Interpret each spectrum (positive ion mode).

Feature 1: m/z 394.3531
strong (>30%): 89.060 133.086 195.123 [C8H19O5+]
medium (5-30%): 57.070 [C4H9+] 71.086 [C5H11+] 85.101 [C6H13+] 107.070 [C4H11O3+] 151.097 [C6H15O4+] 177.112 196.127
Assignment: Likely formula C21H44O5 ([M+NH4]+, ion C21H48NO5+). Likely class: Organooxygen compounds. Retention 385 s.
Structure candidates for C21H44O5 [M+NH4]+, most likely first: 0.30 2-[2-[2-(2-tridecoxyethoxy)ethoxy]ethoxy]ethanol, CCCCCCCCCCCCCOCCOCCOCCOCCO | 0.05 2-[2-[2-[2-(11-methyldodecoxy)ethoxy]ethoxy]ethoxy]ethanol, CC(C)CCCCCCCCCCOCCOCCOCCOCCO | 0.65 not listed

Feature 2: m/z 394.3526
strong (>30%): 89.060 133.086 195.123 [C8H19O5+]
medium (5-30%): 57.070 [C4H9+] 91.890 107.070 [C4H11O3+] 149.132 [C11H17+] 151.097 [C6H15O4+] 177.112 337.183
Assignment: Likely formula C21H44O5 ([M+NH4]+, ion C21H48NO5+). Likely class: Organooxygen compounds. Retention 395 s.
Structure candidates for C21H44O5 [M+NH4]+, most likely first: 0.13 2-[2-[2-(2-tridecoxyethoxy)ethoxy]ethoxy]ethanol, CCCCCCCCCCCCCOCCOCCOCCOCCO | 0.06 2-[2-[2-(2-tridecan-7-yloxyethoxy)ethoxy]ethoxy]ethanol, CCCCCCC(CCCCCC)OCCOCCOCCOCCO | 0.04 CCCCCCCCCCCC(C)OCCOCCOCCOCCO (in silico) | 0.77 not listed

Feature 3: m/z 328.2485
strong (>30%): 69.070 [C5H9+] 97.101 [C7H13+] 107.086 [C8H11+] 125.096 [C8H13O+] 149.096 [C10H13O+] 171.102 [C9H15O3+] 189.113 [C9H17O4+] 264.873 275.201 [C18H27O2+] 276.204
Assignment: Likely formula C18H30O4 ([M+NH4]+, ion C18H34NO4+). Retention 267 s.

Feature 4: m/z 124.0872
strong (>30%): 124.087 [C6H10N3+ (precursor)]
medium (5-30%): 83.061 [C4H7N2+]
weak (<5%): 56.050 [C3H6N+] 66.034 [C4H4N+] 68.050 [C4H6N+] 80.050 [C5H6N+] 81.045 [C4H5N2+] 84.045 97.076 [C5H9N2+] 107.061 [C6H7N2+]
Assignment: Composition C6H10N3+; not identified further. Retention 419 s.

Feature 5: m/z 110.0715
strong (>30%): 110.071 [C5H8N3+ (precursor)]
medium (5-30%): 68.050 [C4H6N+] 69.045 [C3H5N2+] 70.065 [C4H8N+] 83.061 [C4H7N2+] 87.004
weak (<5%): 77.999 83.049 93.045 [C5H5N2+] 96.009
Assignment: Composition C5H8N3+; not identified further. Retention 413 s.

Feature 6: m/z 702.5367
strong (>30%): 57.070 [C4H9+] 71.086 [C5H11+] 89.060 [C4H9O2+] 133.086 [C6H13O3+]
medium (5-30%): 69.070 [C5H9+] 85.101 [C6H13+] 87.044 [C4H7O2+] 117.091 [C6H13O2+] 177.112 [C8H17O4+]
weak (<5%): 345.238
Assignment: Likely formula C35H72O12 ([M+NH4]+, ion C35H76NO12+). Retention 356 s.
Structure candidates for C35H72O12 [M+NH4]+, most likely first: 0.30 CCCCCCCCCCCCCOCCOCCOCCOCCOCCOCCOCCOCCOCCOCCOCCO | 0.08 CC(C)CCCCCCCCCCOCCOCCOCCOCCOCCOCCOCCOCCOCCOCCOCCO | 0.62 not listed

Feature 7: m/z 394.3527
strong (>30%): 57.070 [C4H9+] 71.086 [C5H11+] 85.101 [C6H13+] 89.060 133.086 195.123 [C8H19O5+] 337.182 377.326 [C21H45O5+]
medium (5-30%): 335.168 355.193
Assignment: Likely formula C21H44O5 ([M+NH4]+, ion C21H48NO5+). Likely class: Organooxygen compounds. Retention 363 s.
Structure candidates for C21H44O5 [M+NH4]+, most likely first: 0.30 2-[2-[2-(2-tridecoxyethoxy)ethoxy]ethoxy]ethanol, CCCCCCCCCCCCCOCCOCCOCCOCCO | 0.05 2-[2-[2-[2-(11-methyldodecoxy)ethoxy]ethoxy]ethoxy]ethanol, CC(C)CCCCCCCCCCOCCOCCOCCOCCO | 0.65 not listed

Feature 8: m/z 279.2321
strong (>30%): 67.055 [C5H7+] 81.070 [C6H9+] 95.086 [C7H11+] 109.101 [C8H13+] 123.117 [C9H15+] 279.232 [C18H31O2+ (precursor)]
medium (5-30%): 90.977 107.086 [C8H11+] 137.133 [C10H17+] 149.023
Assignment: Composition C18H31O2+; not identified further. Likely class: Fatty Acyls. May be an in-source fragment. Retention 382 s.

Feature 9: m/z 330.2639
strong (>30%): 67.055 [C5H7+] 81.070 [C6H9+] 93.070 [C7H9+] 95.086 [C7H11+] 107.086 [C8H11+] 109.101 [C8H13+] 149.060 [C9H9O2+] 155.107 [C9H15O2+] 173.118 [C9H17O3+] 277.216 [C18H29O2+]
Assignment: Likely formula C18H32O4 ([M+NH4]+, ion C18H36NO4+). Retention 295 s.

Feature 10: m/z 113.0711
strong (>30%): 69.045 [C3H5N2+] 113.071 [C5H9N2O+ (precursor)]
medium (5-30%): 58.066 [C3H8N+]
weak (<5%): 70.066 72.081 72.937 83.061 [C4H7N2+] 86.060 [C4H8NO+] 95.061 [C5H7N2+] 96.044 [C5H6NO+]
Assignment: Likely formula C5H8N2O ([M+H]+, ion C5H9N2O+). Retention 390 s.
Structure candidates for C5H8N2O [M+H]+, most likely first: 0.46 morpholine-4-carbonitrile, N#CN1CCOCC1 | 0.08 OCCn1ccnc1 | 0.03 2,3,7,7a-tetrahydroimidazo[5,1-b][1,3]oxazole, C1=NCC2OCCN12 | 0.43 not listed

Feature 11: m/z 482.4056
strong (>30%): 89.060 133.086 283.175 [C12H27O7+]
medium (5-30%): 57.070 [C4H9+] 71.086 [C5H11+] 85.101 [C6H13+] 165.091 [C10H13O2+] 177.112 284.179
weak (<5%): 239.150 [C10H23O6+]
Assignment: Likely formula C25H52O7 ([M+NH4]+, ion C25H56NO7+). Retention 385 s.
Structure candidates for C25H52O7 [M+NH4]+, most likely first: 0.21 CCCCCCCCCCCCCOCCOCCOCCOCCOCCOCCO | 0.12 CCCCCCCCCCCC(C)OCCOCCOCCOCCOCCOCCO (in silico) | 0.03 CC(C)CCCCCCCCCCOCCOCCOCCOCCOCCOCCO | 0.64 not listed

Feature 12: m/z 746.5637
strong (>30%): 89.060 [C4H9O2+] 133.086 [C6H13O3+]
medium (5-30%): 57.070 [C4H9+] 71.086 [C5H11+] 73.065 [C4H9O+] 85.101 [C6H13+] 87.044 [C4H7O2+] 117.091 [C6H13O2+] 131.071 [C6H11O3+] 177.112 [C8H17O4+]
Assignment: Likely formula C37H76O13 ([M+NH4]+, ion C37H80NO13+). Likely class: Organooxygen compounds. Retention 373 s.
Structure candidates for C37H76O13 [M+NH4]+, most likely first: 0.30 CCCCCCCCCCCCCOCCOCCOCCOCCOCCOCCOCCOCCOCCOCCOCCOCCO | 0.06 CC(C)CCCCCCCCCCOCCOCCOCCOCCOCCOCCOCCOCCOCCOCCOCCOCCO | 0.64 not listed

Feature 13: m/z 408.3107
strong (>30%): 59.050 [C3H7O+] 90.977 93.070 [C7H9+] 95.086 [C7H11+] 107.086 [C8H11+] 121.101 [C9H13+] 215.179 [C16H23+] 327.268 [C23H35O+] 355.264 [C24H35O2+] 373.275 [C24H37O3+]
Assignment: Likely formula C24H38O4 ([M+NH4]+, ion C24H42NO4+). Retention 267 s.
Structure candidates for C24H38O4 [M+NH4]+, most likely first: 0.30 Apocholic acid, CC(CCC(=O)O)C1CCC2=C3CCC4CC(O)CCC4(C)C3CC(O)C21C | 0.05 CC(CCC(=O)O)C1CCC2C3CCC4CCCCC4(C)C3C(=O)C(O)C12C | 0.04 CC(CCC(=O)O)C1CCC2C3CC(=O)C4CC(O)CCC4(C)C3CCC12C | 0.03 CC(C)C1=CC2(CCC3C(C)(C(=O)O)CCCC3(C)C2C)CC(C(=O)O)C1C | 0.58 not listed

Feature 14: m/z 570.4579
strong (>30%): 89.060 [C4H9O2+] 133.086 [C6H13O3+]
medium (5-30%): 57.070 [C4H9+] 71.086 [C5H11+] 85.101 [C6H13+] 177.112 [C8H17O4+] 371.228
weak (<5%): 73.065 [C4H9O+] 87.044 [C4H7O2+] 90.063
Assignment: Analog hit: Polidocanol | CCCCCCCCCCCCOCCOCCOCCOCCOCCOCCOCCOCCOCCO | [M+NH4]+ | delta -30.0106 | -CH2O. Likely C29H60O9, observed as [M+NH4]+. The formula is firmer than the structure. Retention 373 s.

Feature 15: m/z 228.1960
strong (>30%): 67.055 [C5H7+] 81.070 [C6H9+] 83.086 [C6H11+] 95.086 [C7H11+] 109.101 [C8H13+] 175.148 [C13H19+]
medium (5-30%): 55.055 [C4H7+] 69.070 [C5H9+] 97.101 [C7H13+] 133.101 [C10H13+]
Assignment: Composition C13H26NO2+; not identified further. Likely class: Fatty Acyls. Retention 255 s.

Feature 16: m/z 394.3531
strong (>30%): 89.060 133.086 195.123 [C8H19O5+]
medium (5-30%): 57.070 [C4H9+] 80.948 90.977 91.891 149.023 151.097 [C6H15O4+] 196.126
Assignment: Likely formula C21H44O5 ([M+NH4]+, ion C21H48NO5+). Retention 412 s.
Structure candidates for C21H44O5 [M+NH4]+, most likely first: 0.13 2-[2-[2-(2-tridecoxyethoxy)ethoxy]ethoxy]ethanol, CCCCCCCCCCCCCOCCOCCOCCOCCO | 0.06 2-[2-[2-(2-tridecan-7-yloxyethoxy)ethoxy]ethoxy]ethanol, CCCCCCC(CCCCCC)OCCOCCOCCOCCO | 0.04 CCCCCCCCCCCC(C)OCCOCCOCCOCCO (in silico) | 0.77 not listed

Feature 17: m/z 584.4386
strong (>30%): 57.070 [C4H9+] 89.060 [C4H9O2+] 103.039 [C4H7O3+] 133.086 [C6H13O3+]
medium (5-30%): 59.050 [C3H7O+] 71.086 [C5H11+] 85.102 [C6H13+] 87.044 [C4H7O2+] 103.076 [C5H11O2+] 131.071 [C6H11O3+]
Assignment: Likely formula C29H58O10 ([M+NH4]+, ion C29H62NO10+). Likely class: Carboxylic acids and derivatives. Retention 370 s.
Structure candidates for C29H58O10 [M+NH4]+, most likely first: 0.50 CCCCCCCCCCCCCOCCOCCOCCOCCOCCOCCOCCOCC(=O)O | 0.50 not listed

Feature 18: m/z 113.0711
strong (>30%): 69.045 [C3H5N2+] 113.071 [C5H9N2O+ (precursor)]
medium (5-30%): 58.066 [C3H8N+] 95.061 [C5H7N2+]
weak (<5%): 68.050 [C4H6N+] 70.065 [C4H8N+] 72.081 83.061 [C4H7N2+] 86.060 [C4H8NO+] 96.081
Assignment: Likely formula C5H8N2O ([M+H]+, ion C5H9N2O+). Retention 409 s.
Structure candidates for C5H8N2O [M+H]+, most likely first: 0.25 OCCn1ccnc1 | 0.75 not listed

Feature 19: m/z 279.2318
strong (>30%): 67.055 [C5H7+] 81.070 [C6H9+] 95.086 [C7H11+] 109.101 [C8H13+] 123.117 [C9H15+] 149.024 279.231 [C18H31O2+ (precursor)]
medium (5-30%): 57.070 [C4H9+] 69.070 [C5H9+] 107.086 [C8H11+]
Assignment: Composition C18H31O2+; not identified further. Likely class: Fatty Acyls. Retention 355 s.

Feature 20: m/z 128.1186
strong (>30%): 59.061 [C2H7N2+] 70.065 [C4H8N+] 85.076 [C4H9N2+] 111.092 [C6H11N2+]
medium (5-30%): 58.066 [C3H8N+] 60.045 83.061 [C4H7N2+] 84.081 [C5H10N+] 86.060 128.118 [C6H14N3+ (precursor)]
Assignment: Composition C6H14N3+; not identified further. Retention 412 s.
Structure candidates for C6H13N3 [M+H]+, most likely first: 0.10 2-(2-methyl-4,5-dihydroimidazol-1-yl)ethanamine, CC1=NCCN1CCN | 0.90 not listed

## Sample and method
Sample origin: Homo sapiens
Instrument: Q Exactive
Study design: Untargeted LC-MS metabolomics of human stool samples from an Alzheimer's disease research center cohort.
Material: stool
Title: U19 Stanford ADRC Samples
